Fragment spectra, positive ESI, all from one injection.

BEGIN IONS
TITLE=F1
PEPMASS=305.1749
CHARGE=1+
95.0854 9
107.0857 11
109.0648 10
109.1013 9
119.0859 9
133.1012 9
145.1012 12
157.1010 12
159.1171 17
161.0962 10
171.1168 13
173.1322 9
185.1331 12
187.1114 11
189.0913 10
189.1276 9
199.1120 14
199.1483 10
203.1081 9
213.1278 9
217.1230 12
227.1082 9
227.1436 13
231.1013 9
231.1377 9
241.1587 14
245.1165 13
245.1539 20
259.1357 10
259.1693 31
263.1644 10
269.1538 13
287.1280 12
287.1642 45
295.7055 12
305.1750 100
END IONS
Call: Composition C18H25O4+; not identified further. (p = 1.00). RT = 469 s.
Fragment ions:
  95.0854 C7H11+
  107.0857 C8H11+
  109.0648 C7H9O+
  109.1013 C8H13+
  119.0859 C9H11+
  133.1012 C10H13+
  145.1012 C11H13+
  157.1010 C12H13+
  159.1171 C12H15+
  161.0962 C11H13O+
  171.1168 C13H15+
  173.1322 C13H17+
  185.1331 C14H17+
  187.1114 C13H15O+
  189.0913 C12H13O2+
  189.1276 C13H17O+
  199.1120 C14H15O+
  199.1483 C15H19+
  213.1278 C15H17O+ loss of C3H8O3
  217.1230 C14H17O2+ loss of C4H8O2
  227.1436 C16H19O+ loss of C2H6O3
  231.1013 C14H15O3+ loss of C4H10O
  231.1377 C15H19O2+ loss of C3H6O2
  241.1587 C17H21O+ loss of CH2O2 + H2O
  245.1165 C15H17O3+ loss of C3H8O
  245.1539 C16H21O2+ loss of C2H4O2
  259.1693 C17H23O2+ loss of CH2O2
  263.1644 C16H23O3+ loss of C2H2O
  269.1538 C18H21O2+ loss of 2 H2O
  287.1642 C18H23O3+ loss of H2O
  305.1750 C18H25O4+ (precursor)

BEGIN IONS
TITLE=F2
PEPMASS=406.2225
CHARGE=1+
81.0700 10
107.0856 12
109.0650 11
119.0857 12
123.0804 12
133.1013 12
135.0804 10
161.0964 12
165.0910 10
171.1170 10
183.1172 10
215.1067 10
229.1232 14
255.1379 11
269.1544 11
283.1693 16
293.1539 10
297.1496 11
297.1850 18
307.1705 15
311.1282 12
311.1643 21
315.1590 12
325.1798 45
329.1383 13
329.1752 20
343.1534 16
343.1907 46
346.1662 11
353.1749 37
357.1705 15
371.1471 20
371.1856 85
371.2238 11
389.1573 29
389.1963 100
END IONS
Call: C22H32NO6+; most likely C22H28O6 as [M+NH4]+. No structure assigned. (p = 0.96). RT = 470 s.
Fragment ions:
  81.0700 C6H9+
  107.0856 C8H11+
  109.0650 C7H9O+
  119.0857 C9H11+
  123.0804 C8H11O+
  133.1013 C10H13+
  135.0804 C9H11O+
  161.0964 C11H13O+
  165.0910 C10H13O2+
  171.1170 C13H15+
  183.1172 C14H15+
  215.1067 C14H15O2+
  229.1232 C15H17O2+
  255.1379 C17H19O2+
  269.1544 C18H21O2+
  283.1693 C19H23O2+
  293.1539 C20H21O2+
  297.1496 C19H21O3+
  297.1850 C20H25O2+
  307.1705 C21H23O2+ loss of CH9NO4
  311.1282 C19H19O4+ loss of C3H13NO2
  311.1643 C20H23O3+ loss of C2H9NO3
  315.1590 C19H23O4+ loss of C3H9NO2
  325.1798 C21H25O3+ loss of CH7NO3
  329.1383 C19H21O5+ loss of C3H11NO
  329.1752 C20H25O4+ loss of C2H7NO2
  343.1534 C20H23O5+ loss of C2H9NO
  343.1907 C21H27O4+ loss of CH5NO2
  346.1662 C19H24NO5+ loss of C3H8O
  353.1749 C22H25O4+ loss of 2 H2O + NH3
  357.1705 C21H25O5+ loss of CH7NO
  371.1856 C22H27O5+ loss of H2O + NH3
  389.1963 C22H29O6+ loss of NH3

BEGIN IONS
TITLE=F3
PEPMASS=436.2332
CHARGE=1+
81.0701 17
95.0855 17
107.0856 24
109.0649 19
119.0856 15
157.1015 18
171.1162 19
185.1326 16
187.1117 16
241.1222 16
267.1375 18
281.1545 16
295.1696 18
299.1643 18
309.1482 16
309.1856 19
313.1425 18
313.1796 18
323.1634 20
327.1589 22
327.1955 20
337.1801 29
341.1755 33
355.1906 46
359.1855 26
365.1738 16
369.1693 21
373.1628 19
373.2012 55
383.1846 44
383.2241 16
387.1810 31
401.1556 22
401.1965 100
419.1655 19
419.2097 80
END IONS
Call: C23H34NO7+; most likely C23H30O7 as [M+NH4]+. No structure assigned. (p = 0.97). RT = 470 s.
Fragment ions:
  81.0701 C6H9+
  95.0855 C7H11+
  107.0856 C8H11+
  109.0649 C7H9O+
  119.0856 C9H11+
  157.1015 C12H13+
  171.1162 C13H15+
  185.1326 C14H17+
  187.1117 C13H15O+
  241.1222 C16H17O2+
  295.1696 C20H23O2+
  299.1643 C19H23O3+
  309.1482 C20H21O3+
  309.1856 C21H25O2+
  313.1796 C20H25O3+
  323.1634 C21H23O3+
  327.1589 C20H23O4+
  327.1955 C21H27O3+
  337.1801 C22H25O3+ loss of CH9NO4
  341.1755 C21H25O4+ loss of C2H9NO3
  355.1906 C22H27O4+ loss of CH7NO3
  359.1855 C21H27O5+ loss of C2H7NO2
  369.1693 C22H25O5+ loss of CH9NO2
  373.2012 C22H29O5+ loss of CH5NO2
  383.1846 C23H27O5+ loss of 2 H2O + NH3
  387.1810 C22H27O6+ loss of CH7NO
  401.1965 C23H29O6+ loss of H2O + NH3

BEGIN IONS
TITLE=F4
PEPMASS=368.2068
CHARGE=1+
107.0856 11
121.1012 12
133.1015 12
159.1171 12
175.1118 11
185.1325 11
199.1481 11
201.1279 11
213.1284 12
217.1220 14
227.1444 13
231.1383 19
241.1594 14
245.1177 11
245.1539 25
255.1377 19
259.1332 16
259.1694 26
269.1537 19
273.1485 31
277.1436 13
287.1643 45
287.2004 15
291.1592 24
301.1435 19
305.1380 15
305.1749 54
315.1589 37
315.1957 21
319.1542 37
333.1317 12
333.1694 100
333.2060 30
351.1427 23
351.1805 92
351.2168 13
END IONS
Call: C19H30NO6+; most likely C19H26O6 as [M+NH4]+. No structure assigned. (p = 0.97). RT = 471 s.
Fragment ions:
  107.0856 C8H11+
  121.1012 C9H13+
  133.1015 C10H13+
  159.1171 C12H15+
  175.1118 C12H15O+
  185.1325 C14H17+
  199.1481 C15H19+
  201.1279 C14H17O+
  217.1220 C14H17O2+
  231.1383 C15H19O2+
  241.1594 C17H21O+
  245.1539 C16H21O2+
  255.1377 C17H19O2+
  259.1332 C16H19O3+
  259.1694 C17H23O2+
  269.1537 C18H21O2+ loss of CH9NO4
  273.1485 C17H21O3+ loss of C2H9NO3
  277.1436 C16H21O4+ loss of C3H9NO2
  287.1643 C18H23O3+ loss of CH7NO3
  291.1592 C17H23O4+ loss of C2H7NO2
  301.1435 C18H21O4+ loss of CH9NO2
  305.1380 C17H21O5+ loss of C2H9NO
  305.1749 C18H25O4+ loss of CH5NO2
  315.1589 C19H23O4+ loss of 2 H2O + NH3
  319.1542 C18H23O5+ loss of CH7NO
  333.1694 C19H25O5+ loss of H2O + NH3
  351.1805 C19H27O6+ loss of NH3

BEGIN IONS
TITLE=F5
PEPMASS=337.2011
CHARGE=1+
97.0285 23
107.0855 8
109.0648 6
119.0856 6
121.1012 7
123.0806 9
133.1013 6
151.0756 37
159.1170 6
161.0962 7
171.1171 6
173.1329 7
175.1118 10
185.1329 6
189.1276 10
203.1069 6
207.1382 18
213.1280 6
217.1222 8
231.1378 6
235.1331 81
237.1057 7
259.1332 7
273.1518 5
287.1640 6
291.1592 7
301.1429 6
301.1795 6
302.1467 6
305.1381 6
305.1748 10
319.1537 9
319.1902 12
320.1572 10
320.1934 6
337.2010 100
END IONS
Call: Composition C19H29O5+; not identified further. (p = 1.00). RT = 471 s.
Fragment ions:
  97.0285 C5H5O2+
  107.0855 C8H11+
  109.0648 C7H9O+
  119.0856 C9H11+
  121.1012 C9H13+
  123.0806 C8H11O+
  133.1013 C10H13+
  151.0756 C9H11O2+
  159.1170 C12H15+
  161.0962 C11H13O+
  171.1171 C13H15+
  173.1329 C13H17+
  175.1118 C12H15O+
  185.1329 C14H17+
  189.1276 C13H17O+
  203.1069 C13H15O2+
  207.1382 C13H19O2+
  217.1222 C14H17O2+
  231.1378 C15H19O2+
  235.1331 C14H19O3+
  259.1332 C16H19O3+ loss of C3H10O2
  287.1640 C18H23O3+ loss of CH6O2
  291.1592 C17H23O4+ loss of C2H6O
  301.1795 C19H25O3+ loss of 2 H2O
  305.1748 C18H25O4+ loss of CH4O
  319.1902 C19H27O4+ loss of H2O
  337.2010 C19H29O5+ (precursor)

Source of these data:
Source given for the study: Ocean Environmental Samples
Mass spectrometer: Q Exactive
Sample metadata: method: Q Exactive
Data set: 220420 EcoHABMBARI0421 EnvMetabOrbi
Keywords: Ocean
Repository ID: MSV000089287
